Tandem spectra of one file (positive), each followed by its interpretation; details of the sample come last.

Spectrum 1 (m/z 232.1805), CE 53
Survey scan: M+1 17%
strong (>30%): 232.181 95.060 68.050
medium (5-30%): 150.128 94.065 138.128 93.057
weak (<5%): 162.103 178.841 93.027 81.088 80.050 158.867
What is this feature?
C14H22N3+; most likely C14H21N3 as [M+H]+. No structure assigned. (p = 0.92). RT = 3.8 min.
Assigned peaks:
  m/z 232.181 C14H22N3+ (precursor)
  m/z 162.103 C9H12N3+ (C5H10 lost)
  m/z 150.128 C10H16N+ (C4H6N2 lost)
  m/z 138.128 C9H16N+ (C5H6N2 lost)
  m/z 95.060 C5H7N2+
  m/z 94.065 C6H8N+
  m/z 80.050 C5H6N+
  m/z 68.050 C4H6N+

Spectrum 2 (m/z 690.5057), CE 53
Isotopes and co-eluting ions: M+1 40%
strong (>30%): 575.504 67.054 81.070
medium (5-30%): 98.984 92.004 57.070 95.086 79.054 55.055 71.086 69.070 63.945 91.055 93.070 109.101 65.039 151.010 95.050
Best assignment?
The ion is C37H73NO8P+. Class: Glycerophospholipids. (p = 0.97). RT = 4.0 min.
Assigned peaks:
  m/z 109.101 C8H13+
  m/z 98.984 H4O4P+
  m/z 95.086 C7H11+
  m/z 95.050 C6H7O+
  m/z 93.070 C7H9+
  m/z 91.055 C7H7+
  m/z 81.070 C6H9+
  m/z 79.054 C6H7+
  m/z 71.086 C5H11+
  m/z 69.070 C5H9+
  m/z 67.054 C5H7+
  m/z 65.039 C5H5+
  m/z 57.070 C4H9+
  m/z 55.055 C4H7+

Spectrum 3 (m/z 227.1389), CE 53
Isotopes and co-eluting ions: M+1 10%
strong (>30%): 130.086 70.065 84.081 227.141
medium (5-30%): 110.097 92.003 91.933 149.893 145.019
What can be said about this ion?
C11H19N2O3+; most likely C11H18N2O3 as [M+H]+. No structure assigned. Class: Carboxylic acids and derivatives. (p = 0.98). RT = 4.1 min.
Assigned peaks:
  m/z 227.141 C11H19N2O3+ (precursor)
  m/z 130.086 C6H12NO2+ (C5H7NO lost)
  m/z 110.097 C7H12N+
  m/z 84.081 C5H10N+
  m/z 70.065 C4H8N+
Structure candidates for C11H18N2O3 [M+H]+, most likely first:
  1-[(2S)-pyrrolidine-2-carbonyl]piperidine-2-carboxylic acid, O=C(O)C1CCCCN1C(=O)C1CCCN1 (0.07)
  1-[2-(prop-2-enylamino)acetyl]piperidine-2-carboxylic acid, C=CCNCC(=O)N1CCCCC1C(=O)O (0.04)
  not listed (0.89)

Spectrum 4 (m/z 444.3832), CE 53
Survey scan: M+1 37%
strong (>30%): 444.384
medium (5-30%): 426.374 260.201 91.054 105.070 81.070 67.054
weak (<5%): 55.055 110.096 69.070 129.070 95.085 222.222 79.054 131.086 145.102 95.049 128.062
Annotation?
The ion is C29H50NO2+. (p = 0.91). RT = 4.2 min.
Assigned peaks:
  m/z 444.384 C29H50NO2+ (precursor)
  m/z 426.374 C29H48NO+ (H2O lost)
  m/z 260.201 C17H26NO+
  m/z 222.222 C15H28N+
  m/z 145.102 C11H13+
  m/z 131.086 C10H11+
  m/z 129.070 C10H9+
  m/z 128.062 C10H8+•
  m/z 110.096 C7H12N+
  m/z 105.070 C8H9+
  m/z 95.085 C7H11+
  m/z 95.049 C6H7O+
  m/z 91.054 C7H7+
  m/z 81.070 C6H9+
  m/z 79.054 C6H7+
  m/z 69.070 C5H9+
  m/z 67.054 C5H7+
  m/z 55.055 C4H7+

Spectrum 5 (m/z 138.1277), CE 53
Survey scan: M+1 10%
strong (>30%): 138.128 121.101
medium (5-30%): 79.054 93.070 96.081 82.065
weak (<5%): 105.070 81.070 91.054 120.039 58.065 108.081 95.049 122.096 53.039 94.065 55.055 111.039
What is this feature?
The ion is C9H16N+. (p = 1.00). RT = 4.4 min.
Assigned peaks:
  m/z 138.128 C9H16N+ (precursor)
  m/z 122.096 C8H12N+ (CH4 lost)
  m/z 121.101 C9H13+ (NH3 lost)
  m/z 108.081 C7H10N+ (C2H6 lost)
  m/z 96.081 C6H10N+ (C3H6 lost)
  m/z 94.065 C6H8N+ (C3H8 lost)
  m/z 93.070 C7H9+ (C2H7N lost)
  m/z 82.065 C5H8N+ (C4H8 lost)
  m/z 81.070 C6H9+ (C3H7N lost)
  m/z 79.054 C6H7+ (C3H9N lost)
  m/z 58.065 C3H8N+ (C6H8 lost)
  m/z 55.055 C4H7+ (C5H9N lost)
  m/z 53.039 C4H5+ (C5H11N lost)

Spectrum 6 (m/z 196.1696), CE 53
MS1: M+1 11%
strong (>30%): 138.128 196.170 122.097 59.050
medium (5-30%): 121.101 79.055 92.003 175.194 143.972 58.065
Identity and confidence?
The ion is C12H22NO+. (p = 0.99). RT = 4.4 min.
Assigned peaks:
  m/z 196.170 C12H22NO+ (precursor)
  m/z 138.128 C9H16N+ (C3H6O lost)
  m/z 122.097 C8H12N+ (C4H10O lost)
  m/z 121.101 C9H13+ (C3H9NO lost)
  m/z 79.055 C6H7+
  m/z 59.050 C3H7O+
  m/z 58.065 C3H8N+

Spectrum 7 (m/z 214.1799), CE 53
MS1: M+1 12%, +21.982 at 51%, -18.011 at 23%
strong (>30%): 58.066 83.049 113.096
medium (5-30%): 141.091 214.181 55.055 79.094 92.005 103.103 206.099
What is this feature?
C12H24NO2+; most likely C12H23NO2 as [M+H]+. No structure assigned. (p = 0.91). RT = 5.0 min.
Assigned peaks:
  m/z 214.181 C12H24NO2+ (precursor)
  m/z 141.091 C8H13O2+ (C4H11N lost)
  m/z 113.096 C7H13O+
  m/z 83.049 C5H7O+
  m/z 58.066 C3H8N+
  m/z 55.055 C4H7+

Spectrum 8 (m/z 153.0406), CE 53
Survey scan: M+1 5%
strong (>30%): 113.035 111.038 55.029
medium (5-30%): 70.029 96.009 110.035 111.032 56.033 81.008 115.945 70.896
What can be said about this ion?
The ion is C5H5N4O2+. (p = 0.98). RT = 5.2 min.
Assigned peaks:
  m/z 113.035 C4H5N2O2+ (CN2 lost)
  m/z 110.035 C4H4N3O+ (HNCO lost)
  m/z 96.009 C4H2NO2+ (CH3N3 lost)
  m/z 81.008 C3HN2O+ (C2H4N2O lost)
  m/z 70.029 C3H4NO+ (C2HN3O lost)
  m/z 55.029 C2H3N2+ (C3H2N2O2 lost)

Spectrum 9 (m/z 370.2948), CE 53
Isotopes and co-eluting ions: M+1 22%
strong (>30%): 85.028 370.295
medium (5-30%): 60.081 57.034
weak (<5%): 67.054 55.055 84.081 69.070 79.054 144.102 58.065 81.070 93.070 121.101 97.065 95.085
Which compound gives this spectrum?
Fragments are those of a acylcarnitine. Mass fits CAR 14:1, C21H39NO4, as [M+H]+. RT = 5.3 min.
Assigned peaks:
  m/z 370.295 C21H40NO4+ (precursor)
  m/z 85.028 C4H5O2+
  m/z 60.081 C3H10N+
  m/z 57.034 C3H5O+

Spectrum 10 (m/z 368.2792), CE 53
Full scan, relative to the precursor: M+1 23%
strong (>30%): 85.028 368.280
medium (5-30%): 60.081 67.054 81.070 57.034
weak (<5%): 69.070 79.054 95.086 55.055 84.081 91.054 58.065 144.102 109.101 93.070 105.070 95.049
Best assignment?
The ion is C21H38NO4+. Class: Fatty Acyls. (p = 1.00). RT = 5.3 min.
Assigned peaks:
  m/z 368.280 C21H38NO4+ (precursor)
  m/z 85.028 C4H5O2+
  m/z 81.070 C6H9+
  m/z 79.054 C6H7+
  m/z 69.070 C5H9+
  m/z 67.054 C5H7+
  m/z 60.081 C3H10N+
  m/z 57.034 C3H5O+

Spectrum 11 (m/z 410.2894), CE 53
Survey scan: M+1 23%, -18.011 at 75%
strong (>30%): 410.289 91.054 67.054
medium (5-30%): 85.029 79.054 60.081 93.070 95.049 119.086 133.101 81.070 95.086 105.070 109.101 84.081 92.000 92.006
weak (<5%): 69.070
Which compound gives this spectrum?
Lipid: CAR 16:3;O (C23H39NO5, [M+H]+). The places of the oxygens and of any double bond are not determined. RT = 5.3 min.
Assigned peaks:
  m/z 410.289 C23H40NO5+ (precursor)
  m/z 133.101 C10H13+
  m/z 119.086 C9H11+
  m/z 109.101 C8H13+
  m/z 105.070 C8H9+
  m/z 95.086 C7H11+
  m/z 95.049 C6H7O+
  m/z 93.070 C7H9+
  m/z 91.054 C7H7+
  m/z 85.029 C4H5O2+
  m/z 84.081 C5H10N+
  m/z 81.070 C6H9+
  m/z 79.054 C6H7+
  m/z 69.070 C5H9+
  m/z 67.054 C5H7+
  m/z 60.081 C3H10N+

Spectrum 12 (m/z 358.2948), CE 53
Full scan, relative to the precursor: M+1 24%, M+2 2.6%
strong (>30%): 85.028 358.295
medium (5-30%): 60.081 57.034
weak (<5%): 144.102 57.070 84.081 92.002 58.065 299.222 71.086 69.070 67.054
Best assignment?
Level 3: CAR 13:0 | C20H39NO4 | [M+H]+. The spectrum gives chain length, not branching or attachment site. RT = 5.4 min.
Assigned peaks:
  m/z 358.295 C20H40NO4+ (precursor)
  m/z 85.028 C4H5O2+
  m/z 60.081 C3H10N+
  m/z 57.034 C3H5O+

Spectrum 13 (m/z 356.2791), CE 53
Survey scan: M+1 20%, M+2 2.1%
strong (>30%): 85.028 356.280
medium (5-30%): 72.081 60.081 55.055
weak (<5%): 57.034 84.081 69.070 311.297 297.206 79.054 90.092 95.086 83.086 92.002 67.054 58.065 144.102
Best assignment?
Fragments are those of a acylcarnitine. Mass fits CAR 13:1, C20H37NO4, as [M+H]+. Double-bond position and branching are not determined. RT = 5.4 min.
Assigned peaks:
  m/z 356.280 C20H38NO4+ (precursor)
  m/z 85.028 C4H5O2+
  m/z 84.081 C5H10N+
  m/z 72.081 C4H10N+
  m/z 60.081 C3H10N+
  m/z 57.034 C3H5O+
  m/z 55.055 C4H7+

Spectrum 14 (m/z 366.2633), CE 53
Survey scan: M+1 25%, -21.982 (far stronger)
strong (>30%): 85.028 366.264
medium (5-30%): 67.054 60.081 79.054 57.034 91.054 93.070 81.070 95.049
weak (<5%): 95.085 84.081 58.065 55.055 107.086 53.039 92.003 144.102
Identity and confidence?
The ion is C21H36NO4+. Class: Fatty Acyls. (p = 0.97). RT = 5.4 min.
Assigned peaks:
  m/z 366.264 C21H36NO4+ (precursor)
  m/z 95.085 C7H11+
  m/z 95.049 C6H7O+
  m/z 93.070 C7H9+
  m/z 91.054 C7H7+
  m/z 85.028 C4H5O2+
  m/z 84.081 C5H10N+
  m/z 81.070 C6H9+
  m/z 79.054 C6H7+
  m/z 67.054 C5H7+
  m/z 60.081 C3H10N+
  m/z 57.034 C3H5O+

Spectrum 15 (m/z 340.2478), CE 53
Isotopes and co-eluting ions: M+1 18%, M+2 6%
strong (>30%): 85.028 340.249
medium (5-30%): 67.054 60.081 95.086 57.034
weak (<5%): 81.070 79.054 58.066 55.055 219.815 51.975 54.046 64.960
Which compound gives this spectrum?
The ion is C19H34NO4+. Class: Fatty Acyls. (p = 1.00). RT = 5.5 min.
Assigned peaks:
  m/z 340.249 C19H34NO4+ (precursor)
  m/z 95.086 C7H11+
  m/z 85.028 C4H5O2+
  m/z 81.070 C6H9+
  m/z 67.054 C5H7+
  m/z 60.081 C3H10N+
  m/z 57.034 C3H5O+

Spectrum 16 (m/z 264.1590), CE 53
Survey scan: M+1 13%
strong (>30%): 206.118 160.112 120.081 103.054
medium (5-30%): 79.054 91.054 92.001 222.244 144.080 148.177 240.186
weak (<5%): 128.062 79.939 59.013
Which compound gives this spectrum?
C15H22NO3+; most likely C15H21NO3 as [M+H]+. No structure assigned. Class: Carboxylic acids and derivatives. (p = 0.96). RT = 5.8 min.
Assigned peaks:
  m/z 206.118 C12H16NO2+ (C3H6O lost)
  m/z 160.112 C11H14N+
  m/z 144.080 C10H10N+
  m/z 120.081 C8H10N+
  m/z 103.054 C8H7+
  m/z 91.054 C7H7+
  m/z 79.054 C6H7+
  m/z 59.013 C2H3O2+
Structure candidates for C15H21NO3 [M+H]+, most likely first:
  CC(=O)CC(C)(C)NC(Cc1ccccc1)C(=O)O (in silico) (0.11)
  not listed (0.89)

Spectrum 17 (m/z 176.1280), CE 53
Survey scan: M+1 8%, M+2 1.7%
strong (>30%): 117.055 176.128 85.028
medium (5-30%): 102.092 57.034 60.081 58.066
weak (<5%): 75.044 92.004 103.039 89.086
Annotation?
The ion is C8H18NO3+. (p = 1.00). RT = 5.9 min.
Assigned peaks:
  m/z 176.128 C8H18NO3+ (precursor)
  m/z 117.055 C5H9O3+ (C3H9N lost)
  m/z 102.092 C5H12NO+ (C3H6O2 lost)
  m/z 85.028 C4H5O2+ (C4H13NO lost)
  m/z 60.081 C3H10N+
  m/z 58.066 C3H8N+
  m/z 57.034 C3H5O+

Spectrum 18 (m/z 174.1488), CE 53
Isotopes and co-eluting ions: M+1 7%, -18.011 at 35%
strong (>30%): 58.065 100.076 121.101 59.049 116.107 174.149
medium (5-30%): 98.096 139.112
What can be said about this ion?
The ion is C9H20NO2+. (p = 0.99). RT = 5.9 min.
Assigned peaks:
  m/z 174.149 C9H20NO2+ (precursor)
  m/z 139.112 C9H15O+ (H2O + NH3 lost)
  m/z 121.101 C9H13+ (2 H2O + NH3 lost)
  m/z 116.107 C6H14NO+ (C3H6O lost)
  m/z 100.076 C5H10NO+ (C4H10O lost)
  m/z 98.096 C6H12N+ (C3H8O2 lost)
  m/z 59.049 C3H7O+
  m/z 58.065 C3H8N+

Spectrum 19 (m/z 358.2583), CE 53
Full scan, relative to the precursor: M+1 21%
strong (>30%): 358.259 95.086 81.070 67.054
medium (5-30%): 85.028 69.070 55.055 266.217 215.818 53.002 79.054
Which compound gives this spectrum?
Tentative composition C19H36NO5+. (p = 0.51). RT = 6.0 min.
Assigned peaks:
  m/z 358.259 C19H36NO5+ (precursor)
  m/z 95.086 C7H11+
  m/z 85.028 C4H5O2+
  m/z 81.070 C6H9+
  m/z 79.054 C6H7+
  m/z 69.070 C5H9+
  m/z 67.054 C5H7+
  m/z 55.055 C4H7+
  m/z 53.002 C3HO+

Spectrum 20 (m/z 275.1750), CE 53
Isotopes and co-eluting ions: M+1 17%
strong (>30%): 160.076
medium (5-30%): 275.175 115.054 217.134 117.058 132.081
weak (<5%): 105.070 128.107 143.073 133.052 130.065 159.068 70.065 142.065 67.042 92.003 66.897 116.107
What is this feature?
The ion is C16H23N2O2+. Class: Indoles and derivatives. (p = 0.95). RT = 6.2 min.
Assigned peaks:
  m/z 275.175 C16H23N2O2+ (precursor)
  m/z 217.134 C13H17N2O+ (C3H6O lost)
  m/z 160.076 C10H10NO+
  m/z 132.081 C9H10N+
  m/z 128.107 C7H14NO+
  m/z 117.058 C8H7N+•
  m/z 115.054 C9H7+
  m/z 105.070 C8H9+

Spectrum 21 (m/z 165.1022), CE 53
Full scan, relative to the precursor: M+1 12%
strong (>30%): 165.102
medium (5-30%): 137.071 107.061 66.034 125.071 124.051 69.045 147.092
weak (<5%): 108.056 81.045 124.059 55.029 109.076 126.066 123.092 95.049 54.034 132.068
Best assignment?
The ion is C9H13N2O+. (p = 0.91). RT = 6.3 min.
Assigned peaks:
  m/z 165.102 C9H13N2O+ (precursor)
  m/z 147.092 C9H11N2+ (H2O lost)
  m/z 137.071 C7H9N2O+ (C2H4 lost)
  m/z 125.071 C6H9N2O+ (C3H4 lost)
  m/z 123.092 C7H11N2+ (C2H2O lost)
  m/z 109.076 C6H9N2+ (C3H4O lost)
  m/z 107.061 C6H7N2+ (C3H6O lost)
  m/z 95.049 C6H7O+ (C3H6N2 lost)
  m/z 81.045 C4H5N2+ (C5H8O lost)
  m/z 69.045 C3H5N2+ (C6H8O lost)
  m/z 66.034 C4H4N+ (C5H9NO lost)
  m/z 55.029 C2H3N2+
  m/z 54.034 C3H4N+

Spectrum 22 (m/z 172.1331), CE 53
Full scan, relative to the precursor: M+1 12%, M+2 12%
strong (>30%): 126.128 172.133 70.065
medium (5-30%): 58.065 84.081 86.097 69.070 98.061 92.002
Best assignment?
The ion is C9H18NO2+. Class: Carboxylic acids and derivatives. (p = 1.00). RT = 6.3 min.
Assigned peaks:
  m/z 172.133 C9H18NO2+ (precursor)
  m/z 126.128 C8H16N+ (CH2O2 lost)
  m/z 98.061 C5H8NO+ (C4H10O lost)
  m/z 86.097 C5H12N+ (C4H6O2 lost)
  m/z 84.081 C5H10N+ (C4H8O2 lost)
  m/z 70.065 C4H8N+
  m/z 69.070 C5H9+
  m/z 58.065 C3H8N+

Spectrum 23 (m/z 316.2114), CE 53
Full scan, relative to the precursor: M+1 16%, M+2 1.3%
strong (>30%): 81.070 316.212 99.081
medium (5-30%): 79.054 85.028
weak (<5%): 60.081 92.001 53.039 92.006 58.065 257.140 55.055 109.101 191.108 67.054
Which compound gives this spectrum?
The ion is C16H30NO5+. (p = 0.99). RT = 6.5 min.
Assigned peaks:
  m/z 316.212 C16H30NO5+ (precursor)
  m/z 99.081 C6H11O+
  m/z 85.028 C4H5O2+
  m/z 81.070 C6H9+
  m/z 79.054 C6H7+
  m/z 60.081 C3H10N+

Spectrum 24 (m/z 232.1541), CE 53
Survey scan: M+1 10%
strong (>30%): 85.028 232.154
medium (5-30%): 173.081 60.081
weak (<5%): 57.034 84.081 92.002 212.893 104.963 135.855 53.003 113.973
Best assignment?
The ion is C11H22NO4+. Class: Fatty Acyls. (p = 1.00). RT = 6.8 min.
Assigned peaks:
  m/z 232.154 C11H22NO4+ (precursor)
  m/z 173.081 C8H13O4+ (C3H9N lost)
  m/z 85.028 C4H5O2+
  m/z 60.081 C3H10N+

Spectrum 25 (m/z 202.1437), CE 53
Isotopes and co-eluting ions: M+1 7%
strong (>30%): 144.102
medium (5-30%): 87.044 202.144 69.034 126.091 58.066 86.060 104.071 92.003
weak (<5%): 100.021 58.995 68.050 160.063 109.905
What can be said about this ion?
C10H20NO3+; most likely C10H19NO3 as [M+H]+. No structure assigned. Class: Carboxylic acids and derivatives. (p = 0.96). RT = 6.9 min.
Assigned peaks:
  m/z 202.144 C10H20NO3+ (precursor)
  m/z 144.102 C7H14NO2+ (C3H6O lost)
  m/z 126.091 C7H12NO+ (C3H8O2 lost)
  m/z 104.071 C4H10NO2+ (C6H10O lost)
  m/z 87.044 C4H7O2+
  m/z 86.060 C4H8NO+
  m/z 69.034 C4H5O+
  m/z 58.066 C3H8N+
Structure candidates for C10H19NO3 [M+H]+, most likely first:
  CC(=O)CC(C)(C)NCCCC(=O)O (in silico) (0.10)
  not listed (0.90)

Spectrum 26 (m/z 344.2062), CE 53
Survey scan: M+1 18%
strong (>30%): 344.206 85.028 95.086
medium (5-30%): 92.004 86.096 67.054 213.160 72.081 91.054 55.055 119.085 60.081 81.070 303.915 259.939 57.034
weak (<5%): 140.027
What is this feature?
[M+H]+ of CAR 10:2;O2, C17H29NO6 (rule-based lipid annotation). RT = 7.1 min.
Assigned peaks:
  m/z 344.206 C17H30NO6+ (precursor)
  m/z 119.085 C9H11+
  m/z 95.086 C7H11+
  m/z 91.054 C7H7+
  m/z 86.096 C5H12N+
  m/z 85.028 C4H5O2+
  m/z 81.070 C6H9+
  m/z 72.081 C4H10N+
  m/z 67.054 C5H7+
  m/z 60.081 C3H10N+
  m/z 57.034 C3H5O+
  m/z 55.055 C4H7+

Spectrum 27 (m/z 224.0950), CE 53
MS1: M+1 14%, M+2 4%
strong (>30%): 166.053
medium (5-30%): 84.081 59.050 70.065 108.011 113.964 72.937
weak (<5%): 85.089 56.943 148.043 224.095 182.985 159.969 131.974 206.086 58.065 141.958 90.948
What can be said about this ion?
C8H18NO4S+ fits the precursor and fragments; [M+H]+ of C8H17NO4S. Structure not assigned. RT = 7.2 min.
Assigned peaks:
  m/z 224.095 C8H18NO4S+ (precursor)
  m/z 166.053 C5H12NO3S+ (C3H6O lost)
  m/z 108.011 C2H6NO2S+
  m/z 84.081 C5H10N+
  m/z 70.065 C4H8N+
  m/z 59.050 C3H7O+

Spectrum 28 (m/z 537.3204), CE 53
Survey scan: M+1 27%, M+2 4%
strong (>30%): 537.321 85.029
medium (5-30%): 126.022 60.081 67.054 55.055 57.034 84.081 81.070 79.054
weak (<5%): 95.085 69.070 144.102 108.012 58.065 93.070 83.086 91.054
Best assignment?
The ion is C25H49N2O8S+. Class: Fatty Acyls. (p = 0.99). RT = 7.6 min.
Assigned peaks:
  m/z 537.321 C25H49N2O8S+ (precursor)
  m/z 144.102 C7H14NO2+
  m/z 126.022 C2H8NO3S+
  m/z 95.085 C7H11+
  m/z 85.029 C4H5O2+
  m/z 84.081 C5H10N+
  m/z 81.070 C6H9+
  m/z 79.054 C6H7+
  m/z 69.070 C5H9+
  m/z 67.054 C5H7+
  m/z 60.081 C3H10N+
  m/z 57.034 C3H5O+
  m/z 55.055 C4H7+

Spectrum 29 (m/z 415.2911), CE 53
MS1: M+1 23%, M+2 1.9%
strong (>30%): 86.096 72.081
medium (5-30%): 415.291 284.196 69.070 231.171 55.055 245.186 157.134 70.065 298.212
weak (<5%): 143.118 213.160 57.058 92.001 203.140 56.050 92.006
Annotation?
C20H39N4O5+; most likely C20H38N4O5 as [M+H]+. No structure assigned. Class: Polypeptides. (p = 0.95). RT = 7.6 min.
Assigned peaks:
  m/z 415.291 C20H39N4O5+ (precursor)
  m/z 298.212 C15H28N3O3+
  m/z 284.196 C14H26N3O3+
  m/z 245.186 C12H25N2O3+
  m/z 231.171 C11H23N2O3+
  m/z 213.160 C11H21N2O2+
  m/z 157.134 C8H17N2O+
  m/z 143.118 C7H15N2O+
  m/z 86.096 C5H12N+
  m/z 72.081 C4H10N+
  m/z 70.065 C4H8N+
  m/z 69.070 C5H9+
  m/z 55.055 C4H7+
Structure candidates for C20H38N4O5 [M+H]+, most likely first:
  CCC(C)C(NC(=O)C(NC(=O)C(NC(=O)C(C)N)C(C)CC)C(C)C)C(=O)O (in silico) (0.07)
  CCC(C)C(NC(=O)C(C)N)C(=O)NC(C(=O)NC(CC(C)C)C(=O)O)C(C)C (in silico) (0.03)
  not listed (0.90)

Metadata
Species: Mus musculus
Instrument: Thermo Q Exactive Orbitrap
Sample: material: duodenum intestinal content; time: 4 h after injection; treatment: vehicle (saline); chromatography: HILIC; Merck SeQuant ZIC-HILIC (150 x 2.1 mm, 5 µm); treatment group: Vehicle
Dataset: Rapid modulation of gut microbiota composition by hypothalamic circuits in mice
